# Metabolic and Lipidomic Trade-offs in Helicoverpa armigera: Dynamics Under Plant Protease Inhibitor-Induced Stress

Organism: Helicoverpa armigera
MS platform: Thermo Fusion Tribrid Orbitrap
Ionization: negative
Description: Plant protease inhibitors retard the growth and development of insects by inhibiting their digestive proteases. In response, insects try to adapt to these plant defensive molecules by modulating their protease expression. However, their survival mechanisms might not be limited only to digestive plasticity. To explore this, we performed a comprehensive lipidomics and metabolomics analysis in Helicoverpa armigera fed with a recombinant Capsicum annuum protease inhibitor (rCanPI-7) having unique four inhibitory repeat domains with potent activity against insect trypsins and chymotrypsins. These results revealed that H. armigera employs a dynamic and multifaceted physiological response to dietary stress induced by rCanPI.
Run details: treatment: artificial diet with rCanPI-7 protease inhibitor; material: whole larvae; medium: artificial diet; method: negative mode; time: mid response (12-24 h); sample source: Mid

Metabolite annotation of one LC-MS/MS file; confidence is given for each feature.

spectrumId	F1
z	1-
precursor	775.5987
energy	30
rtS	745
(78.9589, 3)
(168.0430, 18) "C4H11NO4P-"
(715.5763, 100) "C40H80N2O6P- (C2H4O2 lost)"
$$$$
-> [M+HCOO]- of SM 36:1;O2, C41H83N2O6P. (p = 0.96)

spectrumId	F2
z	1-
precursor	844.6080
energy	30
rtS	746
(89.0244, 7) "C3H5O3-"
(101.0240, 6) "C4H5O3-"
(112.9855, 20)
(113.0243, 2)
(119.0346, 4)
(279.2329, 100) "C18H31O2-"
(281.2488, 16) "C18H33O2-"
(295.2642, 7) "C19H35O2-"
(297.2798, 42) "C19H37O2-"
(522.3563, 2)
(618.5826, 12) "C40H76NO3-"
(636.5959, 5) "C40H78NO4-"
(716.5808, 5)
(784.5881, 12) "C44H83NO8P- (C2H4O2 lost)"
(798.6485, 5)
$$$$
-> Fragments are those of a phosphatidylcholine. Mass fits PC 18:2_19:0, C45H86NO8P, as [M+HCOO]-.

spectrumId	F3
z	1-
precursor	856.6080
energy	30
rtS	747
(168.0428, 4)
(224.0697, 2)
(277.2172, 79) "C18H29O2-"
(279.2329, 100) "C18H31O2-"
(281.2491, 14) "C18H33O2-"
(283.2648, 4) "C18H35O2-"
(305.2483, 7) "C20H33O2-"
(306.7776, 2)
(307.2644, 5) "C20H35O2-"
(309.2798, 40) "C20H37O2-"
(311.2954, 34) "C20H39O2-"
(407.4431, 2)
(534.3574, 5) "C27H53NO7P-"
(536.3730, 4)
(626.4891, 2)
(723.7780, 2)
(796.5873, 16) "C45H83NO8P- (C2H4O2 lost)"
(803.3053, 2)
$$$$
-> phosphatidylcholine; PC 38:3; C46H86NO8P; [M+HCOO]-.

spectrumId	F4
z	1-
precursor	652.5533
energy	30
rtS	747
(205.1593, 4)
(233.1908, 11) "C16H25O-"
(238.2172, 9) "C15H28NO-"
(243.7921, 2)
(251.2014, 3)
(278.2128, 2)
(309.3165, 8) "C21H41O-"
(354.3377, 22) "C22H44NO2-"
(355.3214, 4) "C22H43O3-"
(380.3524, 9) "C24H46NO2-"
(382.3701, 9) "C24H48NO2-"
(396.3486, 5) "C24H46NO3-"
(398.3642, 4) "C24H48NO3-"
(406.9044, 3)
(408.3844, 2)
(517.5291, 2)
(560.1005, 2)
(576.5366, 25) "C37H70NO3- (C2H4O3 lost)"
(606.5471, 100) "C38H72NO4- (CH2O2 lost)"
$$$$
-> The ion is C39H74NO6-. (p = 1.00)

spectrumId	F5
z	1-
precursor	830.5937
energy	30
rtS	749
(168.0431, 2)
(279.2331, 100) "C18H31O2-"
(281.2487, 24) "C18H33O2-"
(283.2643, 34) "C18H35O2-"
(508.3411, 5) "C25H51NO7P-"
(770.5710, 9) "C43H81NO8P- (C2H4O2 lost)"
$$$$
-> Lipid: PC 36:2 (C44H84NO8P, [M+HCOO]-).

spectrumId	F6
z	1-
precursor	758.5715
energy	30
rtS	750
(80.1116, 2)
(138.1441, 2)
(177.1161, 2)
(279.2337, 8) "C18H31O2-"
(280.2366, 12)
(281.2490, 100) "C18H33O2-"
(297.2798, 32) "C19H37O2-"
(395.7694, 2)
(406.8229, 2)
(406.8523, 3)
(515.7523, 2)
(653.1806, 2)
(702.0877, 2)
(707.3444, 3)
$$$$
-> [M-H]- of PE 18:1_19:0, C42H82NO8P (rule-based lipid annotation). Double-bond positions are not determined.

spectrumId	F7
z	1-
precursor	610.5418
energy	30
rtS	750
(181.1599, 8) "C12H21O-"
(207.1755, 9) "C14H23O-"
(321.3161, 8) "C22H41O-"
(338.3430, 11) "C22H44NO-"
(339.3269, 8) "C22H43O2-"
(364.3586, 37) "C24H46NO-"
(380.3535, 6) "C24H46NO2-"
(516.5153, 4) "C35H66NO- (C2H6O4 lost)"
(532.5089, 7) "C35H66NO2- (C2H6O3 lost)"
(534.5261, 15) "C35H68NO2- (C2H4O3 lost)"
(564.5364, 100) "C36H70NO3- (CH2O2 lost)"
$$$$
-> The ion is C37H72NO5-. Likely class: Sphingolipids. (p = 1.00)

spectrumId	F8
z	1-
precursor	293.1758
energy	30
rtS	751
(192.1152, 4)
(220.1469, 42) "C14H20O2-•"
(221.1546, 100) "C14H21O2- (C3H4O2 lost)"
(236.1054, 64) "C13H16O4-•"
$$$$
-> Formula only (level 4): ion C17H25O4-; adduct uncertain.

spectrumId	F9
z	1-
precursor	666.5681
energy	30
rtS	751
(219.1756, 8) "C15H23O-"
(224.2019, 3)
(233.1912, 8) "C16H25O-"
(238.2172, 5) "C15H28NO-"
(251.2017, 3)
(323.3320, 6) "C22H43O-"
(337.3482, 4) "C23H45O-"
(368.3532, 15) "C23H46NO2-"
(369.3378, 3)
(382.3688, 14) "C24H48NO2-"
(383.3529, 4)
(394.3684, 5) "C25H48NO2-"
(408.3838, 5) "C26H50NO2-"
(410.3651, 2)
(588.5361, 3)
(590.5521, 23) "C38H72NO3- (C2H4O3 lost)"
(620.5624, 100) "C39H74NO4- (CH2O2 lost)"
$$$$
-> The ion is C40H76NO6-. Likely class: Fatty Acyls. (p = 1.00)

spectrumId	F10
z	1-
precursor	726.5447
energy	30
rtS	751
(277.2173, 2)
(279.2329, 100) "C18H31O2-"
(446.3037, 4)
(464.3144, 10) "C23H47NO6P-"
(726.5425, 2) "C41H77NO7P- precursor"
$$$$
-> C41H77NO7P-; most likely C41H78NO7P as [M-H]-. No structure assigned. Likely class: Glycerophospholipids. (p = 1.00)

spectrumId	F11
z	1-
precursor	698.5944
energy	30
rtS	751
(89.0239, 2)
(103.1086, 2)
(144.8560, 2)
(150.9197, 2)
(309.3163, 5) "C21H41O-"
(343.7414, 3)
(354.3378, 4)
(355.3213, 21) "C22H43O3-"
(396.3475, 5) "C24H46NO3-"
(398.3646, 11) "C24H48NO3-"
(407.8098, 2)
(410.3643, 7) "C25H48NO3-"
(445.5245, 2)
(474.9550, 2)
(509.4698, 2)
(634.5809, 4) "C40H76NO4- (CH2O2 + H2O lost)"
(652.5247, 2)
(652.5888, 100) "C40H78NO5- (CH2O2 lost)"
(652.6525, 3)
$$$$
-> The ion is C41H80NO7-. Likely class: Sphingolipids. (p = 1.00)

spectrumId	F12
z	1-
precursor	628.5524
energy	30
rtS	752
(148.9760, 2)
(171.9124, 2)
(240.8792, 2)
(244.2274, 6) "C14H30NO2-"
(302.3078, 2)
(309.3155, 3)
(380.3529, 4) "C24H46NO2-"
(564.5362, 4)
(582.5464, 100) "C36H72NO4- (CH2O2 lost)"
$$$$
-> The ion is C37H74NO6-. Likely class: Sphingolipids. (p = 1.00)
